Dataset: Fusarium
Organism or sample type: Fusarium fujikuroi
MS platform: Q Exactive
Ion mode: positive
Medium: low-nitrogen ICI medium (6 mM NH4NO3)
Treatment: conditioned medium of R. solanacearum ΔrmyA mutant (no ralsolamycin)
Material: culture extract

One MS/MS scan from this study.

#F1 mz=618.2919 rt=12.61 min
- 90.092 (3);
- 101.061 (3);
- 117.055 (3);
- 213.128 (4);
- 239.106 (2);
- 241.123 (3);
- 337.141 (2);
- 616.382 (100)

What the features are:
F1 (618.2919): Unassigned.
